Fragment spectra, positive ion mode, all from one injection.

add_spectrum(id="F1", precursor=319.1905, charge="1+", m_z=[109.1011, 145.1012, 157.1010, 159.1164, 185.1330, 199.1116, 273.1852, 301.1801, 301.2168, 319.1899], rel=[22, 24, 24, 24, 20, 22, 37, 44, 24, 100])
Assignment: Composition C19H27O4+; not identified further. Estimated probability 1.00. tR 9.5 min.
Fragment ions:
- 319.1899 precursor
- 301.1801 C19H25O3+
- 273.1852 C18H25O2+
- 199.1116 C14H15O+
- 185.1330 C14H17+
- 159.1164 C12H15+
- 157.1010 C12H13+
- 145.1012 C11H13+
- 109.1011 C8H13+

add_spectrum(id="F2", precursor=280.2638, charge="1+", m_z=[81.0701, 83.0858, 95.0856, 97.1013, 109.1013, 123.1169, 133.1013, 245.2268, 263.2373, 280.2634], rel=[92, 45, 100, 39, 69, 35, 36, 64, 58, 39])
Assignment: Composition C18H34NO+; not identified further. Estimated probability 0.99. tR 10.2 min.
Fragment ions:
- 280.2634 precursor
- 263.2373 C18H31O+
- 245.2268 C18H29+
- 133.1013 C10H13+
- 123.1169 C9H15+
- 109.1013 C8H13+
- 97.1013 C7H13+
- 95.0856 C7H11+
- 83.0858 C6H11+
- 81.0701 C6H9+

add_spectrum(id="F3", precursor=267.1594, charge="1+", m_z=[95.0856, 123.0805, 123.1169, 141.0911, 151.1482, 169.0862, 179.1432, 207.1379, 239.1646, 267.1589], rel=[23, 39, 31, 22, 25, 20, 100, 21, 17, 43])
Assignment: Composition C15H23O4+; not identified further. Estimated probability 1.00. tR 10.2 min.
Fragment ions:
- 267.1589 precursor
- 239.1646 C14H23O3+
- 207.1379 C13H19O2+
- 179.1432 C12H19O+
- 169.0862 C9H13O3+
- 151.1482 C11H19+
- 141.0911 C8H13O2+
- 123.1169 C9H15+
- 123.0805 C8H11O+
- 95.0856 C7H11+

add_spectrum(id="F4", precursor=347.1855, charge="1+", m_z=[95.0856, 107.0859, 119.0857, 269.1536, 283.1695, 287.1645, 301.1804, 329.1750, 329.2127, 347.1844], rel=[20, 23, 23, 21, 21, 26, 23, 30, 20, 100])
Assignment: Composition C20H27O5+; not identified further. Estimated probability 0.99. tR 9.3 min.
Fragment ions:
- 347.1844 precursor
- 329.1750 C20H25O4+
- 301.1804 C19H25O3+
- 287.1645 C18H23O3+
- 283.1695 C19H23O2+
- 269.1536 C18H21O2+
- 119.0857 C9H11+
- 107.0859 C8H11+
- 95.0856 C7H11+

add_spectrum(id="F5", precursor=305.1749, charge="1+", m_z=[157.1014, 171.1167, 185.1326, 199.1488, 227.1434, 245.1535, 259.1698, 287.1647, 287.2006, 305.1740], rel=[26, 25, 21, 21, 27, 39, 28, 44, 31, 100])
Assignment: Composition C18H25O4+; not identified further. Estimated probability 1.00. tR 9.3 min.
Fragment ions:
- 305.1740 precursor
- 287.1647 C18H23O3+
- 259.1698 C17H23O2+
- 245.1535 C16H21O2+
- 227.1434 C16H19O+
- 199.1488 C15H19+
- 185.1326 C14H17+
- 171.1167 C13H15+
- 157.1014 C12H13+

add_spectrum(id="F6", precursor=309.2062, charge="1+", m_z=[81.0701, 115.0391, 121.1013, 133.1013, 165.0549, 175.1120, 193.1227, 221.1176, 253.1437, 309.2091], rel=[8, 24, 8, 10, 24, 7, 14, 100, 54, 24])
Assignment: Composition C18H29O4+; not identified further. Estimated probability 1.00. tR 10.1 min.
Fragment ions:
- 309.2091 precursor
- 253.1437 C14H21O4+
- 221.1176 C13H17O3+
- 193.1227 C12H17O2+
- 175.1120 C12H15O+
- 165.0549 C9H9O3+
- 133.1013 C10H13+
- 121.1013 C9H13+
- 115.0391 C5H7O3+
- 81.0701 C6H9+

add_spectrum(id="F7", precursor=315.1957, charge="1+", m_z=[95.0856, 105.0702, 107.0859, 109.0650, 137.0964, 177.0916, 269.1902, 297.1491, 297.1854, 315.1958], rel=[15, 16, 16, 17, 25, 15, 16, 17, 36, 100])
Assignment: Composition C20H27O3+; not identified further. Estimated probability 1.00. tR 9.6 min.
Fragment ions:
- 315.1958 precursor
- 297.1854 C20H25O2+
- 269.1902 C19H25O+
- 177.0916 C11H13O2+
- 137.0964 C9H13O+
- 109.0650 C7H9O+
- 107.0859 C8H11+
- 105.0702 C8H9+
- 95.0856 C7H11+

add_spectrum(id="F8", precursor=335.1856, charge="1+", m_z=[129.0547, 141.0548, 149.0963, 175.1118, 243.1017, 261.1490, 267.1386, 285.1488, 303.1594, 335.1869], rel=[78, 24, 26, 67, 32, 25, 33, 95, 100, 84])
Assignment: Composition C19H27O5+; not identified further. Estimated probability 1.00. tR 9.7 min.
Fragment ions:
- 335.1869 precursor
- 303.1594 C18H23O4+
- 285.1488 C18H21O3+
- 267.1386 C18H19O2+
- 261.1490 C16H21O3+
- 175.1118 C12H15O+
- 149.0963 C10H13O+
- 141.0548 C7H9O3+
- 129.0547 C6H9O3+

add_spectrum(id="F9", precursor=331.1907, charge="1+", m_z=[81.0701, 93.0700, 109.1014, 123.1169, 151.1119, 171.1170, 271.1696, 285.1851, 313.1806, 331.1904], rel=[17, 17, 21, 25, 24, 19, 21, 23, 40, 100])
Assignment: Composition C20H27O4+; not identified further. Estimated probability 0.99. tR 9.5 min.
Fragment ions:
- 331.1904 precursor
- 313.1806 C20H25O3+
- 285.1851 C19H25O2+
- 271.1696 C18H23O2+
- 171.1170 C13H15+
- 151.1119 C10H15O+
- 123.1169 C9H15+
- 109.1014 C8H13+
- 93.0700 C7H9+
- 81.0701 C6H9+

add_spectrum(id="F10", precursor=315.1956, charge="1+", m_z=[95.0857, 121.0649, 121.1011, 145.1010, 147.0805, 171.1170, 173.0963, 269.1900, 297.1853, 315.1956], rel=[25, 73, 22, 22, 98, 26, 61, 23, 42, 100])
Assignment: Composition C20H27O3+; not identified further. Estimated probability 1.00. tR 9.9 min.
Possible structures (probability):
- 4-Oxoretinoic acid, CC(C=CC1=C(C)C(=O)CCC1(C)C)=CC=CC(C)=CC(=O)O as [M+H]+, p=0.14
- CC1(CO)C(=O)C(O)CC2(C)C1CCC1(C)c3cocc3CCC12 as [M+H-H2O]+, p=0.06
- other, p=0.80
Fragment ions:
- 315.1956 precursor
- 297.1853 C20H25O2+
- 269.1900 C19H25O+
- 173.0963 C12H13O+
- 171.1170 C13H15+
- 147.0805 C10H11O+
- 145.1010 C11H13+
- 121.1011 C9H13+
- 121.0649 C8H9O+
- 95.0857 C7H11+

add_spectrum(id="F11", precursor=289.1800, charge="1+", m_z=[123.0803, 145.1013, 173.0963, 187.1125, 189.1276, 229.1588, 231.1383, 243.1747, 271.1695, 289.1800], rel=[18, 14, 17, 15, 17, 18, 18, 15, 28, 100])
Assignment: Composition C18H25O3+; not identified further. Estimated probability 0.98. tR 9.8 min.
Fragment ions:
- 289.1800 precursor
- 271.1695 C18H23O2+
- 243.1747 C17H23O+
- 231.1383 C15H19O2+
- 229.1588 C16H21O+
- 189.1276 C13H17O+
- 187.1125 C13H15O+
- 173.0963 C12H13O+
- 145.1013 C11H13+
- 123.0803 C8H11O+

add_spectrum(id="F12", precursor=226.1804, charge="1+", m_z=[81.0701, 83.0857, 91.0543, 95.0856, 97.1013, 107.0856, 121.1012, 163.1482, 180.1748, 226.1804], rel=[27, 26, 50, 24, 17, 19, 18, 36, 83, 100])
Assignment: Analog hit: Brassylic acid | O=C(O)CCCCCCCCCCCC(=O)O | [M+H-H2O]+ | delta -0.9840 | +HN -O. 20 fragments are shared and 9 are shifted. That gives C13H24NO2+. The formula is firmer than the structure. tR 9.1 min.
Fragment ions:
- 226.1804 precursor
- 180.1748 C12H22N+
- 163.1482 C12H19+
- 121.1012 C9H13+
- 107.0856 C8H11+
- 97.1013 C7H13+
- 95.0856 C7H11+
- 91.0543 C7H7+
- 83.0857 C6H11+
- 81.0701 C6H9+

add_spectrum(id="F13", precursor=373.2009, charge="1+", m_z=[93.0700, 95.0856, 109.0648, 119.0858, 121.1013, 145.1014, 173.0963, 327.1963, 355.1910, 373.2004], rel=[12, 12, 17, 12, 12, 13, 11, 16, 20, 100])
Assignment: Composition C22H29O5+; not identified further. Estimated probability 0.99. tR 9.2 min.
Fragment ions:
- 373.2004 precursor
- 355.1910 C22H27O4+
- 327.1963 C21H27O3+
- 173.0963 C12H13O+
- 145.1014 C11H13+
- 121.1013 C9H13+
- 119.0858 C9H11+
- 109.0648 C7H9O+
- 95.0856 C7H11+
- 93.0700 C7H9+

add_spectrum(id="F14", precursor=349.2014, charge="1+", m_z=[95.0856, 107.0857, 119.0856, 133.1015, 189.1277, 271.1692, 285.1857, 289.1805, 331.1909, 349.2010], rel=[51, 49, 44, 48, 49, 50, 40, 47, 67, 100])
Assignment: Composition C20H29O5+; not identified further. Estimated probability 0.99. tR 9.4 min.
Fragment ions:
- 349.2010 precursor
- 331.1909 C20H27O4+
- 289.1805 C18H25O3+
- 285.1857 C19H25O2+
- 271.1692 C18H23O2+
- 189.1277 C13H17O+
- 133.1015 C10H13+
- 119.0856 C9H11+
- 107.0857 C8H11+
- 95.0856 C7H11+

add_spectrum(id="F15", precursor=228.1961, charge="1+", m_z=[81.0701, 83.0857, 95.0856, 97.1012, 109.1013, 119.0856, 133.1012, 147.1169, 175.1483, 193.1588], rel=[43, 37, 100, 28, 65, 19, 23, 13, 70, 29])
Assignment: Composition C13H26NO2+; not identified further. Estimated probability 1.00. tR 9.4 min.
Fragment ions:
- 193.1588 C13H21O+
- 175.1483 C13H19+
- 147.1169 C11H15+
- 133.1012 C10H13+
- 119.0856 C9H11+
- 109.1013 C8H13+
- 97.1012 C7H13+
- 95.0856 C7H11+
- 83.0857 C6H11+
- 81.0701 C6H9+

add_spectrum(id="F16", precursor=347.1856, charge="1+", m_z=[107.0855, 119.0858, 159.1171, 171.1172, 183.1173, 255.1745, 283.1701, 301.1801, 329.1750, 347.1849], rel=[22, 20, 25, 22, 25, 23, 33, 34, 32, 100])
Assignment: Composition C20H27O5+; not identified further. Estimated probability 1.00. tR 9.2 min.
Fragment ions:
- 347.1849 precursor
- 329.1750 C20H25O4+
- 301.1801 C19H25O3+
- 283.1701 C19H23O2+
- 255.1745 C18H23O+
- 183.1173 C14H15+
- 171.1172 C13H15+
- 159.1171 C12H15+
- 119.0858 C9H11+
- 107.0855 C8H11+

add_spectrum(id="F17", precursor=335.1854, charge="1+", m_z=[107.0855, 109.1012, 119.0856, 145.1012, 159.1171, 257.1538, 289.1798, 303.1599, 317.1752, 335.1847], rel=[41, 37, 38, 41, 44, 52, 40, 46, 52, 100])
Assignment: Composition C19H27O5+; not identified further. Estimated probability 1.00. tR 9.1 min.
Fragment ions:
- 335.1847 precursor
- 317.1752 C19H25O4+
- 303.1599 C18H23O4+
- 289.1798 C18H25O3+
- 257.1538 C17H21O2+
- 159.1171 C12H15+
- 145.1012 C11H13+
- 119.0856 C9H11+
- 109.1012 C8H13+
- 107.0855 C8H11+

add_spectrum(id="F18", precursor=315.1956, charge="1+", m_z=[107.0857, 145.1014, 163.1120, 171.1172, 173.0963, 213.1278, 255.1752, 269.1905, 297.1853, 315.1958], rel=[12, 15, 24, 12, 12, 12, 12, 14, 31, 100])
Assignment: Composition C20H27O3+; not identified further. Estimated probability 1.00. tR 9.4 min.
Fragment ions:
- 315.1958 precursor
- 297.1853 C20H25O2+
- 269.1905 C19H25O+
- 255.1752 C18H23O+
- 213.1278 C15H17O+
- 173.0963 C12H13O+
- 171.1172 C13H15+
- 163.1120 C11H15O+
- 145.1014 C11H13+
- 107.0857 C8H11+

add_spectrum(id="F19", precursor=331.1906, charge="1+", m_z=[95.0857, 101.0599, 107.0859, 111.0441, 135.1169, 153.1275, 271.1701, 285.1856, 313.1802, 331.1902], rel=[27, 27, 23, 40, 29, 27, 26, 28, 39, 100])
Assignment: Composition C20H27O4+; not identified further. Estimated probability 1.00. tR 9.8 min.
Fragment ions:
- 331.1902 precursor
- 313.1802 C20H25O3+
- 285.1856 C19H25O2+
- 271.1701 C18H23O2+
- 153.1275 C10H17O+
- 135.1169 C10H15+
- 111.0441 C6H7O2+
- 107.0859 C8H11+
- 101.0599 C5H9O2+
- 95.0857 C7H11+

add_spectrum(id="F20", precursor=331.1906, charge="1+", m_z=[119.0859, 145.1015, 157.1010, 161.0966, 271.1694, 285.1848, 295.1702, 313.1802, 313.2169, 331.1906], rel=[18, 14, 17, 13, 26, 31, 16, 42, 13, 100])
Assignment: Composition C20H27O4+; not identified further. Estimated probability 1.00. tR 9.6 min.
Fragment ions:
- 331.1906 precursor
- 313.1802 C20H25O3+
- 295.1702 C20H23O2+
- 285.1848 C19H25O2+
- 271.1694 C18H23O2+
- 161.0966 C11H13O+
- 157.1010 C12H13+
- 145.1015 C11H13+
- 119.0859 C9H11+

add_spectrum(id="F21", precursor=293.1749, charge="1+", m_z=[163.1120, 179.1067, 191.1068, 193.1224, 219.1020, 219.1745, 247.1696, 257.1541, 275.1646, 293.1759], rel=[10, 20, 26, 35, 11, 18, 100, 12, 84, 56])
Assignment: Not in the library, but it fragments like Terrecyclic Acid (C=C1C(=O)CC2C3CCC(C(=O)O)C12CC3(C)C) offset by +44.0262 = +C2H4O. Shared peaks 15, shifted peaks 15. Formula C17H24O4, [M+H]+. The link is tentative. tR 9.9 min.
Fragment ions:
- 293.1759 precursor
- 275.1646 C17H23O3+
- 257.1541 C17H21O2+
- 247.1696 C16H23O2+
- 219.1745 C15H23O+
- 219.1020 C13H15O3+
- 191.1068 C12H15O2+
- 163.1120 C11H15O+

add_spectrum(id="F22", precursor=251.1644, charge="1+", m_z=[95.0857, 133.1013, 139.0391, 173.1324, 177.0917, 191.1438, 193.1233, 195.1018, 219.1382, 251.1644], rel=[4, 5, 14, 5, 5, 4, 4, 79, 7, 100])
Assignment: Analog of alpha-Cyperone (C=C(C)C1C=C2C(C)C(=O)CCC2(C)CC1); mass difference +31.9898, +O2. (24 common, 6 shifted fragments) Likely C15H22O3, observed as [M+H]+. The link is tentative. tR 9.8 min.
Fragment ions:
- 251.1644 precursor
- 195.1018 C11H15O3+
- 193.1233 C12H17O2+
- 191.1438 C13H19O+
- 177.0917 C11H13O2+
- 173.1324 C13H17+
- 133.1013 C10H13+
- 95.0857 C7H11+

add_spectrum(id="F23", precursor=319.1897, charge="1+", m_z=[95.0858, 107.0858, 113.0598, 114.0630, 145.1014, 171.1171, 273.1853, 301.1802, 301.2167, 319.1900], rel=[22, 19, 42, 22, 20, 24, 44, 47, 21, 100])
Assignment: Composition C19H27O4+; not identified further. Estimated probability 1.00. tR 9.3 min.
Fragment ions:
- 319.1900 precursor
- 301.1802 C19H25O3+
- 273.1853 C18H25O2+
- 171.1171 C13H15+
- 145.1014 C11H13+
- 113.0598 C6H9O2+
- 107.0858 C8H11+
- 95.0858 C7H11+

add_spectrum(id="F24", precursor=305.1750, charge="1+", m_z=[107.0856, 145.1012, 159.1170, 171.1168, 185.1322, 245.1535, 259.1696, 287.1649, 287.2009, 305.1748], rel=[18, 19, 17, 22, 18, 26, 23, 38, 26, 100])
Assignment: Composition C18H25O4+; not identified further. Estimated probability 1.00. tR 9.4 min.
Fragment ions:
- 305.1748 precursor
- 287.1649 C18H23O3+
- 259.1696 C17H23O2+
- 245.1535 C16H21O2+
- 185.1322 C14H17+
- 171.1168 C13H15+
- 159.1170 C12H15+
- 145.1012 C11H13+
- 107.0856 C8H11+

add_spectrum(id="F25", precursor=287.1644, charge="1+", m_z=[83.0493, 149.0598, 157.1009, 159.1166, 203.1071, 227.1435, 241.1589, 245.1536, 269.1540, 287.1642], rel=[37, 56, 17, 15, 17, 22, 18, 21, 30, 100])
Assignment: Composition C18H23O3+; not identified further. Estimated probability 1.00. tR 9.2 min.
Fragment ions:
- 287.1642 precursor
- 269.1540 C18H21O2+
- 245.1536 C16H21O2+
- 241.1589 C17H21O+
- 227.1435 C16H19O+
- 203.1071 C13H15O2+
- 159.1166 C12H15+
- 157.1009 C12H13+
- 149.0598 C9H9O2+
- 83.0493 C5H7O+

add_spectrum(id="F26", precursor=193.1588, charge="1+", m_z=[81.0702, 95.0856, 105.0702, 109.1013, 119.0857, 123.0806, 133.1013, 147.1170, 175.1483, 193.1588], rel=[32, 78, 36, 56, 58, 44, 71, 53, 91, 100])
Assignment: Composition C13H21O+; not identified further. May be an in-source fragment. Estimated probability 1.00. tR 9.5 min.
Fragment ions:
- 193.1588 precursor
- 175.1483 C13H19+
- 147.1170 C11H15+
- 133.1013 C10H13+
- 123.0806 C8H11O+
- 119.0857 C9H11+
- 109.1013 C8H13+
- 105.0702 C8H9+
- 95.0856 C7H11+
- 81.0702 C6H9+

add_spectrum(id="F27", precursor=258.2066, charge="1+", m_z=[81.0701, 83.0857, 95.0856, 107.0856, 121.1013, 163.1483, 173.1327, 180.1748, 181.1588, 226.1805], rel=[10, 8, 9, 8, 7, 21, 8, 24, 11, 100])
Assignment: Composition C14H28NO3+; not identified further. Estimated probability 1.00. tR 9.2 min.
Fragment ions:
- 226.1805 C13H24NO2+
- 181.1588 C12H21O+
- 180.1748 C12H22N+
- 173.1327 C13H17+
- 163.1483 C12H19+
- 121.1013 C9H13+
- 107.0856 C8H11+
- 95.0856 C7H11+
- 83.0857 C6H11+
- 81.0701 C6H9+

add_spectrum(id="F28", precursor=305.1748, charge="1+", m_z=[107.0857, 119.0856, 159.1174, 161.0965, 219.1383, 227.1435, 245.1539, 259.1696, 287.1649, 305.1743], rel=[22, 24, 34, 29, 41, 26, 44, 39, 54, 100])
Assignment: Composition C18H25O4+; not identified further. Estimated probability 1.00. tR 9.2 min.
Fragment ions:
- 305.1743 precursor
- 287.1649 C18H23O3+
- 259.1696 C17H23O2+
- 245.1539 C16H21O2+
- 227.1435 C16H19O+
- 219.1383 C14H19O2+
- 161.0965 C11H13O+
- 159.1174 C12H15+
- 119.0856 C9H11+
- 107.0857 C8H11+

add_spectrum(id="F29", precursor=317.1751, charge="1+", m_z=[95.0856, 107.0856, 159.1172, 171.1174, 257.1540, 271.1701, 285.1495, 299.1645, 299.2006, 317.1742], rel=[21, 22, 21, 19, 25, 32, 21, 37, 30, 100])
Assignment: Composition C19H25O4+; not identified further. Estimated probability 1.00. tR 9.4 min.
Fragment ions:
- 317.1742 precursor
- 299.1645 C19H23O3+
- 285.1495 C18H21O3+
- 271.1701 C18H23O2+
- 257.1540 C17H21O2+
- 171.1174 C13H15+
- 159.1172 C12H15+
- 107.0856 C8H11+
- 95.0856 C7H11+

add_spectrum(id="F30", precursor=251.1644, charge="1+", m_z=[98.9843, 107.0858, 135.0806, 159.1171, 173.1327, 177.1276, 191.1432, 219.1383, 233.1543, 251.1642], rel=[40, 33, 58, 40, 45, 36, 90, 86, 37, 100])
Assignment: Ion C15H23O3+, likely [M+H]+ of C15H22O3; structure open. Estimated probability 0.96. tR 9.4 min.
Fragment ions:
- 251.1642 precursor
- 233.1543 C15H21O2+
- 219.1383 C14H19O2+
- 191.1432 C13H19O+
- 177.1276 C12H17O+
- 173.1327 C13H17+
- 159.1171 C12H15+
- 135.0806 C9H11O+
- 107.0858 C8H11+

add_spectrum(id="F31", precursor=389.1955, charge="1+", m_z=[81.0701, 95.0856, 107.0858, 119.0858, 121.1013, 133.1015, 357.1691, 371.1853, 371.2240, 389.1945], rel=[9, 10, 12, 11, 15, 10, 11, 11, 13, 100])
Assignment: Composition C22H29O6+; not identified further. Estimated probability 1.00. tR 9.1 min.
Fragment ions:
- 389.1945 precursor
- 371.1853 C22H27O5+
- 357.1691 C21H25O5+
- 133.1015 C10H13+
- 121.1013 C9H13+
- 119.0858 C9H11+
- 107.0858 C8H11+
- 95.0856 C7H11+
- 81.0701 C6H9+

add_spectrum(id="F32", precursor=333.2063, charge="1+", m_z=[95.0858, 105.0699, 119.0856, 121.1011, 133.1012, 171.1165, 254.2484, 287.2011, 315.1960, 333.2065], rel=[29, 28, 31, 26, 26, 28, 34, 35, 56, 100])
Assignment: Composition C20H29O4+; not identified further. Estimated probability 1.00. tR 9.8 min.
Fragment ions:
- 333.2065 precursor
- 315.1960 C20H27O3+
- 287.2011 C19H27O2+
- 171.1165 C13H15+
- 133.1012 C10H13+
- 121.1011 C9H13+
- 119.0856 C9H11+
- 105.0699 C8H9+
- 95.0858 C7H11+

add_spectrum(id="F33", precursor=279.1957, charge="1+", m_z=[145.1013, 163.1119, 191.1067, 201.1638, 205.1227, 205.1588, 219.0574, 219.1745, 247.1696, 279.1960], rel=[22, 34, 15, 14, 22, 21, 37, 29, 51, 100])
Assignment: Composition C17H27O3+; not identified further. Estimated probability 1.00. tR 10.2 min.
Fragment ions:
- 279.1960 precursor
- 247.1696 C16H23O2+
- 219.1745 C15H23O+
- 205.1588 C14H21O+
- 205.1227 C13H17O2+
- 201.1638 C15H21+
- 191.1067 C12H15O2+
- 163.1119 C11H15O+
- 145.1013 C11H13+

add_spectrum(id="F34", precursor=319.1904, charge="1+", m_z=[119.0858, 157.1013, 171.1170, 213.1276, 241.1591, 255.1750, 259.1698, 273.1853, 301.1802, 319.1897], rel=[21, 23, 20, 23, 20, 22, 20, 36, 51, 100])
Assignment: Composition C19H27O4+; not identified further. Estimated probability 1.00. tR 9.1 min.
Fragment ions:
- 319.1897 precursor
- 301.1802 C19H25O3+
- 273.1853 C18H25O2+
- 259.1698 C17H23O2+
- 255.1750 C18H23O+
- 241.1591 C17H21O+
- 213.1276 C15H17O+
- 171.1170 C13H15+
- 157.1013 C12H13+
- 119.0858 C9H11+

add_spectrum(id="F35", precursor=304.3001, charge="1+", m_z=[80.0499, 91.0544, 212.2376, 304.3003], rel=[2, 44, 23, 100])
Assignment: Composition C21H38N+; not identified further. Estimated probability 1.00. tR 10.2 min.
Fragment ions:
- 304.3003 precursor
- 212.2376 C14H30N+
- 91.0544 C7H7+
- 80.0499 C5H6N+

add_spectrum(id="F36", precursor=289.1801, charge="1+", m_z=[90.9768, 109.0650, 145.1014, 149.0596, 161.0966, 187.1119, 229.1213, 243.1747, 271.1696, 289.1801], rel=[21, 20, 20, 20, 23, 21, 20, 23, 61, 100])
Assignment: Composition C18H25O3+; not identified further. Estimated probability 0.99. tR 9.2 min.
Fragment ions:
- 289.1801 precursor
- 271.1696 C18H23O2+
- 243.1747 C17H23O+
- 187.1119 C13H15O+
- 161.0966 C11H13O+
- 149.0596 C9H9O2+
- 145.1014 C11H13+
- 109.0650 C7H9O+

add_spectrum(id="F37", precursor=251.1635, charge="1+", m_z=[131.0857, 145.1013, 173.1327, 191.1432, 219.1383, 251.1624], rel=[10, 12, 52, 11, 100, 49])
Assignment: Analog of Methyl jasmonate (CCC=CCC1C(=O)CCC1CC(=O)OC); mass difference +26.0157, +C2H2. 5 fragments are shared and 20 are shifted. Ion C15H23O3+, neutral C15H22O3. Probably C2H2 more (two carbons and a double bond); the site is not known. The formula is firmer than the structure. tR 9.7 min.
Fragment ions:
- 251.1624 precursor
- 219.1383 C14H19O2+
- 191.1432 C13H19O+
- 173.1327 C13H17+
- 145.1013 C11H13+
- 131.0857 C10H11+

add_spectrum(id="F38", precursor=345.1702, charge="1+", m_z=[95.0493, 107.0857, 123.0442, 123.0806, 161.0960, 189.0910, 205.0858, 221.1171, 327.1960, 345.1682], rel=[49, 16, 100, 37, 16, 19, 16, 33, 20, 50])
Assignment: Composition C20H25O5+; not identified further. Estimated probability 1.00. tR 9.5 min.
Fragment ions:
- 345.1682 precursor
- 221.1171 C13H17O3+
- 205.0858 C12H13O3+
- 189.0910 C12H13O2+
- 161.0960 C11H13O+
- 123.0806 C8H11O+
- 123.0442 C7H7O2+
- 107.0857 C8H11+
- 95.0493 C6H7O+

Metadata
Source given for the study: environmental samples
MS platform: Q Exactive
Study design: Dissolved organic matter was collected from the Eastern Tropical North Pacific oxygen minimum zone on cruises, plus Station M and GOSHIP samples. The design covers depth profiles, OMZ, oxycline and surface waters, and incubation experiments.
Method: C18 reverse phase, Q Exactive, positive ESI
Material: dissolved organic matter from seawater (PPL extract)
Extract: solid phase extraction (PPL), methanol
Data set: Lab ETNP 2017 and 2018
